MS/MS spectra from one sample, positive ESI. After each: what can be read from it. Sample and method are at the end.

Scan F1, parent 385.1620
70.0653=14 C4H8N+;84.0809=9 C5H10N+;86.0965=10 C5H12N+;120.0807=65 C8H10N+;130.0863=12 C6H12NO2+;154.0500=22 C7H8NO3+;171.0807=9 C12H11O+;198.0912=23 C13H12NO+;212.0593=11;223.1074=20 C11H15N2O3+;230.0699=60;248.0810=12;301.1176=100 C16H17N2O4+;305.1575=17;331.1288=20 C17H19N2O5+;349.1392=30 C17H21N2O6+;367.1478=14;385.1638=22 C17H25N2O8+ precursor
Interpretation: Likely formula C17H24N2O8 ([M+H]+, ion C17H25N2O8+). Likely class: Carboxylic acids and derivatives. Confidence 0.92. RT = 42 s.
Ranked candidates for C17H24N2O8 [M+H]+: O=C(O)CNC(=O)C(Cc1ccccc1)NCC(=O)C(O)C(O)C(O)CO (in silico) (0.09); O=C(O)CNC(=O)C(Cc1ccccc1)NCC1(O)OC(CO)C(O)C1O (in silico) (0.06); something else (0.85)

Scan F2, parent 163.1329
55.0547=14 C4H7+;56.9652=33;57.0340=69 C3H5O+;67.0546=45 C5H7+;69.0702=17 C5H9+;71.0494=15 C4H7O+;81.0700=13 C6H9+;83.0857=14 C6H11+;84.9598=42;85.0650=8 C5H9O+;102.9704=9;109.1012=100 C8H13+;110.0488=28;116.9662=17;119.0542=31;127.1117=27 C8H15O+;128.0594=12;139.9821=36
Interpretation: Likely formula C8H18O3 ([M+H]+, ion C8H19O3+). Confidence 0.99. RT = 56 s

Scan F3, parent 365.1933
58.0655=14 C3H8N+;85.0285=10 C4H5O2+;86.0601=100 C4H8NO+;86.0965=50 C5H12N+;122.0601=8 C7H8NO+;128.1069=34 C7H14NO+;132.1019=45 C6H14NO2+;157.1337=18 C8H17N2O+;181.1336=7 C10H17N2O+;188.0914=5 C8H14NO4+;199.1437=21 C10H19N2O2+;203.1390=42 C9H19N2O3+;227.1389=6 C11H19N2O3+;235.0823=11;235.1439=9 C13H19N2O2+;245.1493=95 C11H21N2O4+;247.0846=7;281.1490=32 C14H21N2O4+
Interpretation: Likely formula C15H28N2O8 ([M+H]+, ion C15H29N2O8+). Likely class: Carboxylic acids and derivatives. Confidence 0.95. RT = 56 s

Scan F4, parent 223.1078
56.9652=3;73.0287=3;84.9597=4;86.0964=3;120.0808=100 C8H10N+;121.0283=3;121.0842=4;134.0600=3;136.0757=15 C8H10NO+;149.0602=2;165.0546=43 C9H9O3+;166.0863=51 C9H12NO2+;167.0899=3;176.9807=7;177.1021=17 C10H13N2O+;178.0861=3;182.0811=3;199.9966=6
Interpretation: Likely formula C11H14N2O3 ([M+H]+, ion C11H15N2O3+). Confidence 0.77. RT = 59 s.
Ranked candidates for C11H14N2O3 [M+H]+: Glycyl-phenylalanine, NCC(=O)NC(Cc1ccccc1)C(=O)O (0.11); something else (0.89)

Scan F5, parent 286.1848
70.0654=30;84.0810=10;86.0965=78;87.0441=100 C4H7O2+;89.0597=57 C4H9O2+;90.0629=11;116.0706=20;127.0866=20;131.0702=22 C6H11O3+;133.0859=25;142.1226=11;155.0453=15;155.0815=11;173.0919=16;211.1077=15;219.1228=16 C10H19O5+;244.9358=29;263.9046=18
Interpretation: The ion is C11H28NO7+. Confidence 0.93. RT = 62 s

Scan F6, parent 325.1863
70.0654=61 C4H8N+;89.0597=7;112.0869=15 C5H10N3+;113.0709=24 C5H9N2O+;129.1132=6 C5H13N4+;130.0973=5 C5H12N3O+;137.0596=27 C8H9O2+;179.0699=4 C10H11O3+;211.1441=4 C11H19N2O2+;213.1233=8 C10H17N2O3+;233.0362=8;236.1270=4;248.1279=19 C14H18NO3+;261.0317=6;291.1329=6;307.1757=30 C15H23N4O3+;308.0259=12;325.1865=100 C15H25N4O4+ precursor
Interpretation: The ion is C15H25N4O4+. Likely class: Phenols. Confidence 0.98. RT = 72 s.
Ranked candidates for C15H24N4O4 [M+H]+: COc1cc(CCC(=O)NCCC(O)CNC(=N)N)ccc1O (in silico) (0.13); something else (0.87)

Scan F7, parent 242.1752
57.0578=9;69.0701=4 C5H9+;70.0654=5 C4H8N+;72.0810=14 C4H10N+;84.0445=4 C4H6NO+;84.0809=6 C5H10N+;84.9598=7;86.0965=12 C5H12N+;118.0864=4 C5H12NO2+;125.0960=17 C8H13O+;129.1021=5;134.0967=3;141.1148=100;160.0280=4;161.0645=4;196.1695=14 C12H22NO+;197.1281=4;242.1750=59 C13H24NO3+ precursor
Interpretation: Ion formula probably C13H24NO3+. Confidence 0.52. RT = 82 s

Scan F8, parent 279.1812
70.0654=6 C4H8N+;72.0810=16 C4H10N+;84.0808=7 C5H10N+;84.9597=7;87.0441=7 C4H7O2+;89.0597=6;103.0389=12;107.0490=19 C7H7O+;114.1026=24 C5H12N3+;115.0865=10 C5H11N2O+;149.0595=8 C9H9O2+;166.0864=7 C9H12NO2+;219.1493=27 C13H19N2O+;220.1334=56 C13H18NO2+;233.0695=5;233.1655=6;262.1548=37 C14H20N3O2+;279.1816=100 C14H23N4O2+ precursor
Interpretation: Likely formula C14H22N4O2 ([M+H]+, ion C14H23N4O2+). Confidence 0.92. RT = 84 s.
Ranked candidates for C14H22N4O2 [M+H]+: N=C(N)NCCCCNC(=O)CCc1ccc(O)cc1 (in silico) (0.22); something else (0.78)

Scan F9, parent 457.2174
70.0655=10 C4H8N+;81.0336=5 C5H5O+;86.0966=20 C5H12N+;87.0440=10 C4H7O2+;96.0446=9 C5H6NO+;107.0493=6 C7H7O+;121.0652=9 C8H9O+;136.0758=47 C8H10NO+;164.1070=10 C10H14NO+;187.0750=10 C12H11O2+;210.1127=21 C11H16NO3+;214.0863=13 C13H12NO2+;280.1179=9 C14H18NO5+;295.1636=13;373.1761=100 C20H25N2O5+;374.1802=10;403.1865=12 C21H27N2O6+;421.1993=21
Interpretation: Likely formula C21H32N2O9 ([M+H]+, ion C21H33N2O9+). Likely class: Carboxylic acids and derivatives. Confidence 0.91. RT = 95 s

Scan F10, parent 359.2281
70.0655=21 C4H8N+;72.0811=52 C4H10N+;84.0446=15 C4H6NO+;86.0966=44 C5H12N+;87.0442=100 C4H7O2+;89.0598=47 C4H9O2+;103.0390=34 C4H7O3+;116.0705=14 C5H10NO2+;118.0863=44 C5H12NO2+;129.0546=12 C6H9O3+;129.0658=20 C5H9N2O2+;131.0703=24 C6H11O3+;133.0861=28;175.0966=13 C8H15O4+;196.1445=45 C10H18N3O+;197.1287=33 C10H17N2O2+;214.1549=19 C10H20N3O2+;341.2199=16
Interpretation: Likely formula C16H30N4O5 ([M+H]+, ion C16H31N4O5+). Confidence 0.93. RT = 99 s

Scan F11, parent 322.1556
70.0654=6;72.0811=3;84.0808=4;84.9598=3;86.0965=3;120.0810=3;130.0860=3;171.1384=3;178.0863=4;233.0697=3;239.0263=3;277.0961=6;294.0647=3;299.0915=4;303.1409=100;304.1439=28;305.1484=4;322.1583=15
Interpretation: Unknown. RT = 99 s

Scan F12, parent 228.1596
56.9653=3;70.0654=14 C4H8N+;82.0653=10 C5H8N+;84.9598=6;86.0965=10 C5H12N+;116.0706=12 C5H10NO2+;128.0706=100 C6H10NO2+;129.0741=3;129.1020=3;191.9413=2;201.0070=6;210.1122=4;219.0182=4;228.1591=9 C12H22NO3+ precursor
Interpretation: Likely formula C12H21NO3 ([M+H]+, ion C12H22NO3+). Likely class: Carboxylic acids and derivatives. Confidence 0.92. RT = 105 s

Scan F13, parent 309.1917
72.0811=23 C4H10N+;84.0807=3 C5H10N+;84.9598=3;97.0759=3 C5H9N2+;109.1013=3 C8H13+;114.1026=30 C5H12N3+;115.0866=17 C5H11N2O+;137.0597=26 C8H9O2+;179.0703=12 C10H11O3+;249.1594=17 C14H21N2O2+;250.1437=47 C14H20NO3+;251.1467=4;267.1708=2 C14H23N2O3+;268.9223=2;286.9317=14;292.1654=27 C15H22N3O3+;293.1678=3;309.1915=100 C15H25N4O3+ precursor
Interpretation: Likely formula C15H24N4O3 ([M+H]+, ion C15H25N4O3+). Confidence 0.97. RT = 107 s.
Ranked candidates for C15H24N4O3 [M+H]+: COc1cc(CCC(=O)NCCCCNC(=N)N)ccc1O (in silico) (0.13); COc1ccc(CCC(=O)NCCCCNC(=N)N)cc1O (in silico) (0.07); something else (0.80)

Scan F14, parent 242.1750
56.9652=9;57.0577=7;70.0654=12 C4H8N+;72.0810=12 C4H10N+;84.0445=9 C4H6NO+;84.0809=14 C5H10N+;84.9597=13;86.0965=18 C5H12N+;125.0959=8 C8H13O+;129.0656=4;132.1014=5 C6H14NO2+;141.1148=64;142.0863=100 C7H12NO2+;163.1234=8;196.1686=9 C12H22NO+;197.0139=5;197.1287=9;242.1746=42 C13H24NO3+ precursor
Interpretation: Likely formula C13H23NO3 ([M+H]+, ion C13H24NO3+). Confidence 0.75. RT = 112 s

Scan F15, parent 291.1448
70.0654=6 C4H8N+;80.0497=3;84.9597=2;86.0963=4;110.0712=10 C5H8N3+;114.0549=3;116.0707=4 C5H10NO2+;126.0899=4;127.0978=41 C5H11N4+;147.0440=49 C9H7O2+;188.0704=9 C11H10NO2+;205.0970=5 C11H13N2O2+;213.1026=10 C13H13N2O+;214.0863=2;255.1238=41 C14H15N4O+;259.0521=2;273.1342=100 C14H17N4O2+;274.1376=9
Interpretation: Ion formula probably C14H19N4O3+. Confidence 0.74. RT = 114 s

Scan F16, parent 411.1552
70.0654=4 C4H8N+;72.0812=6 C4H10N+;109.1011=5 C8H13+;163.0276=5;189.0432=5;207.0543=12 C13H7N2O+;233.0699=22 C15H9N2O+;251.0791=9;277.0952=15 C14H15NO5+•;303.1102=3;321.1221=14 C19H17N2O3+;336.8639=5;352.8714=7;354.8755=6;365.1484=100 C21H21N2O4+;366.1520=6;370.8817=16;388.8917=7
Interpretation: Best formula C22H22N2O6 as [M+H]+; not identified further. RT = 117 s

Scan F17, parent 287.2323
70.0654=4;72.0811=18 C4H10N+;84.0809=4 C5H10N+;86.0965=16 C5H12N+;114.0914=8 C6H12NO+;125.0961=14 C8H13O+;128.1070=16 C7H14NO+;129.1022=32 C6H13N2O+;132.1019=5 C6H14NO2+;141.1148=6;142.1228=5 C8H16NO+;143.1176=3;145.1336=18 C7H17N2O+;157.0973=8 C7H13N2O2+;205.0911=6;223.0280=3;269.2221=100 C15H29N2O2+;270.2254=8
Interpretation: Likely formula C15H30N2O3 ([M+H]+, ion C15H31N2O3+). Confidence 0.82. RT = 134 s.
Ranked candidates for C15H30N2O3 [M+H]+: CCCCCC(O)CC(=O)NCCCCCNC(C)=O (in silico) (0.13); something else (0.87)

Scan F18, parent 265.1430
95.0491=43 C6H7O+;105.0699=45 C8H9+;119.0855=64 C9H11+;120.0808=45;121.0647=40 C8H9O+;135.0804=98 C9H11O+;147.0804=45 C10H11O+;159.0806=49 C11H11O+;159.1168=52 C12H15+;161.0961=55 C11H13O+;165.0911=48 C10H13O2+;175.0754=100 C11H11O2+;175.1116=59 C12H15O+;187.1117=60 C13H15O+;201.1273=49 C14H17O+;203.1065=66 C13H15O2+;247.1326=56 C15H19O3+;265.1427=61 C15H21O4+ precursor
Interpretation: Level 4: C15H21O4+. RT = 140 s

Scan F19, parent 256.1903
57.0340=2;57.0578=10;81.0700=2;84.9599=3;86.0965=16 C5H12N+;89.0599=3;105.0032=4;125.0961=15 C8H13O+;132.1019=4;133.0862=2;141.1148=100;142.1185=3;204.9333=2;210.1852=13 C13H24NO+;215.0762=2;232.9283=4;250.9388=2;256.1906=56 C14H26NO3+ precursor
Interpretation: Ion formula probably C14H26NO3+. Likely class: Carboxylic acids and derivatives. Confidence 0.78. RT = 145 s

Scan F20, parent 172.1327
55.0547=11 C4H7+;56.9653=17;67.0545=64 C5H7+;69.0701=14 C5H9+;71.0493=11 C4H7O+;81.0700=14 C6H9+;84.9596=12;95.0855=21 C7H11+;109.1012=100 C8H13+;122.0192=14;126.0912=14 C7H12NO+;126.1278=11 C8H16N+;148.9770=20;150.0144=23;154.0863=20;154.1224=20 C9H16NO+;155.1064=11 C9H15O2+;172.1331=26 C9H18NO2+ precursor
Interpretation: The ion is C9H18NO2+. Confidence 1.00. RT = 153 s.
Ranked candidates for C9H17NO2 [M+H]+: gabapentin, NCC1(CC(=O)O)CCCCC1 (0.15); something else (0.85)

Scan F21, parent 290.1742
57.0339=3;57.0577=11;70.0654=3;81.0701=3;86.0964=3;107.0854=3;120.0808=14 C8H10N+;125.0960=14 C8H13O+;136.0759=4 C8H10NO+;138.0917=3;141.1147=100;142.1180=4;146.0270=3;164.0705=13 C9H10NO2+;165.0741=3;166.0863=6 C9H12NO2+;244.1696=6 C16H22NO+;290.1745=40 C17H24NO3+ precursor
Interpretation: Ion formula probably C17H24NO3+. Confidence 0.51. RT = 184 s

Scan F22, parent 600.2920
70.0654=15 C4H8N+;72.0809=13 C4H10N+;86.0965=20 C5H12N+;102.0913=13 C5H12NO+;143.1180=20 C7H15N2O+;147.0440=100 C9H7O2+;148.0042=15;150.0913=32 C9H12NO+;171.1128=20 C8H15N2O2+;180.1019=43 C10H14NO2+;204.1020=85 C12H14NO2+;216.1226=21 C10H18NO4+;273.1594=20 C16H21N2O2+;275.1743=14 C16H23N2O2+;310.0896=14;400.2230=13 C22H30N3O4+;516.2504=18 C30H34N3O5+;546.2576=15
Interpretation: Likely formula C31H41N3O9 ([M+H]+, ion C31H42N3O9+). Confidence 0.92. RT = 188 s.
Ranked candidates for C31H41N3O9 [M+H]+: O=C(C=Cc1ccc(O)cc1)NCCCN(CCCCNCC(=O)C(O)C(O)C(O)CO)C(=O)C=Cc1ccc(O)cc1 (in silico) (0.14); something else (0.86)

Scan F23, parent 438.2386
72.0810=27 C4H10N+;112.1121=2;119.0491=4 C8H7O+ (*C=Cc1ccc(O)cc1);129.1385=2 C7H17N2+;147.0440=96 C9H7O2+ coumaroyl acylium;148.0473=4;155.1179=2;203.1178=9 C12H15N2O+;204.1019=100 C12H14NO2+ (*CCCNC(=O)C=Cc1ccc(O)cc1);205.1053=5;218.1176=6;221.1284=12 C12H17N2O2+ (*NCCCNC(=O)C=Cc1ccc(O)cc1);274.1909=9 C16H24N3O+;275.1746=20 C16H23N2O2+;292.2013=56 C16H26N3O2+;293.2044=5;421.2120=4 C25H29N2O4+;438.2387=37 C25H32N3O4+ precursor
Interpretation: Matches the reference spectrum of Dicoumaroyl Spermidine. Formula C25H31N3O4, ion [M+H]+, structure O=C(C=Cc1ccc(O)cc1)NCCCCNCCCNC(=O)C=Cc1ccc(O)cc1. Compound class: Benzene and substituted derivatives. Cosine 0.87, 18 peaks. RT = 189 s

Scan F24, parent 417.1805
73.0650=3;89.0597=9;107.0491=100 C7H7O+;108.0524=3;130.0650=52 C9H8N+;133.0857=4;146.0600=9 C9H8NO+;188.0705=75 C11H10NO2+;189.0739=4;200.0706=3;205.0972=5 C11H13N2O2+;234.0912=9 C16H12NO+;248.1069=3;294.1117=87 C18H16NO3+;295.1146=7;311.1381=12 C18H19N2O3+;319.2233=3;400.1543=10 C25H22NO4+
Interpretation: Likely formula C25H24N2O4 ([M+H]+, ion C25H25N2O4+). Confidence 0.99. RT = 223 s

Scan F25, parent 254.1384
56.9652=3;95.0854=2;107.0853=2;117.0698=2;145.1011=19 C11H13+;163.0755=35 C10H11O2+;173.0964=9 C12H13O+;191.1066=100 C12H15O2+;192.1106=8;203.0226=2;209.1715=2;219.1017=94 C13H15O3+;220.1052=8;254.1387=42 C13H20NO4+ precursor
Interpretation: C13H16O4, seen as [M+NH4]+; assigned to Ibuprofen carboxy acid, CC(Cc1ccc(C(C)C(=O)O)cc1)C(=O)O. Likely class: Phenylpropanoic acids. Confidence 0.92. RT = 226 s.
Ranked candidates for C13H16O4 [M+NH4]+: Ibuprofen carboxy acid, CC(Cc1ccc(C(C)C(=O)O)cc1)C(=O)O (0.92); something else (0.08)

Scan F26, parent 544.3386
69.0701=17 C5H9+;73.0286=4 C3H5O2+;81.0699=4;86.0965=4;87.0441=10 C4H7O2+;89.0597=39;90.0549=11 C3H8NO2+;93.0697=4;95.0856=4;103.0751=4;109.1013=4 C8H13+;110.0712=78 C5H8N3+;111.1169=5 C8H15+;133.0858=17;156.0767=100 C6H10N3O2+;177.1126=5;526.3275=6 C30H44N3O5+;544.3382=61 C30H46N3O6+ precursor
Interpretation: Likely formula C30H45N3O6 ([M+H]+, ion C30H46N3O6+). Likely class: Steroids and steroid derivatives. Confidence 0.88. RT = 231 s.
Ranked candidates for C30H45N3O6 [M+H]+: CC(CCC(=O)NC(Cc1cnc[nH]1)C(=O)O)C1CCC2C3C(=O)C(O)C4CC(O)CCC4(C)C3CCC12C (in silico) (0.15); CC(CCC(=O)NC(Cc1cnc[nH]1)C(=O)O)C1CCC2C3C(=O)CC4C(O)C(O)CCC4(C)C3CCC12C (in silico) (0.05); something else (0.80)

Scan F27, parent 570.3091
70.0654=40 C4H8N+;89.0597=14;121.0647=26 C8H9O+;161.0961=14 C11H13O+;161.1324=62 C12H17+;255.2103=55 C19H27+;273.2207=15 C19H29O+;353.1782=46 C19H29O4S+;365.2836=15 C26H37O+;394.3104=27 C27H40NO+;412.3208=92 C27H42NO2+;413.3240=13;430.3313=42 C27H44NO3+;463.2513=22 C26H39O5S+;492.2772=16 C27H42NO5S+;510.2879=100 C27H44NO6S+;511.2917=13;570.3092=67 C29H48NO8S+ precursor
Interpretation: Likely formula C29H47NO8S ([M+H]+, ion C29H48NO8S+). Likely class: Steroids and steroid derivatives. Confidence 0.93. RT = 240 s

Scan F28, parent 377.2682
67.0545=22 C5H7+;79.0542=22 C6H7+;81.0701=51 C6H9+;85.0649=79 C5H9O+;91.0541=24 C7H7+;93.0699=35 C7H9+;95.0854=48 C7H11+;107.0855=25 C8H11+;109.1010=23 C8H13+;111.0804=35 C7H11O+;119.0853=27 C9H11+;121.1014=33 C9H13+;125.0960=100 C8H13O+;227.2003=83;323.2343=38;341.2466=51 C23H33O2+;347.0673=28;359.2582=72 C23H35O3+
Interpretation: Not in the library, but it fragments like Alfaxalone (CC(=O)C1CCC2C3CCC4CC(O)CCC4(C)C3C(=O)CC12C) offset by +44.0262 = +C2H4O. Likely C23H36O4, observed as [M+H]+. The link is tentative. RT = 245 s

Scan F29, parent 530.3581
59.0495=3;81.0698=2;87.0440=2;89.0597=11;95.0602=3 C5H7N2+;103.0753=3;110.0713=89 C5H8N3+;126.0549=2;133.0857=6;156.0768=100 C6H10N3O2+;157.0812=2;443.2104=4;461.2209=10;494.3386=3 C30H44N3O3+;512.3485=7 C30H46N3O4+;530.3603=43 C30H48N3O5+ precursor
Interpretation: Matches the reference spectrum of His-CDCA. Formula C30H47N3O5, ion [M+H]+, structure CC(CCC(=O)NC(Cc1c[nH]cn1)C(=O)O)C1CCC2C3C(O)CC4CC(O)CCC4(C)C3CCC12C. The spectrum does not separate it from His-HDCA (CC(CCC(=O)NC(Cc1c[nH]cn1)C(=O)O)C1CCC2C3CC(O)C4CC(O)CCC4(C)C3CCC12C). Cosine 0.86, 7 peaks. RT = 248 s

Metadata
Sample origin: Homo sapiens
Instrument: Q Exactive
Study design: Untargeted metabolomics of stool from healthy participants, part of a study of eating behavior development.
Clinical group: healthy
Material: stool
Method: C18 RP-UHPLC, Q Exactive, positive mode
Extract: ethanol-water (9:1)
Project: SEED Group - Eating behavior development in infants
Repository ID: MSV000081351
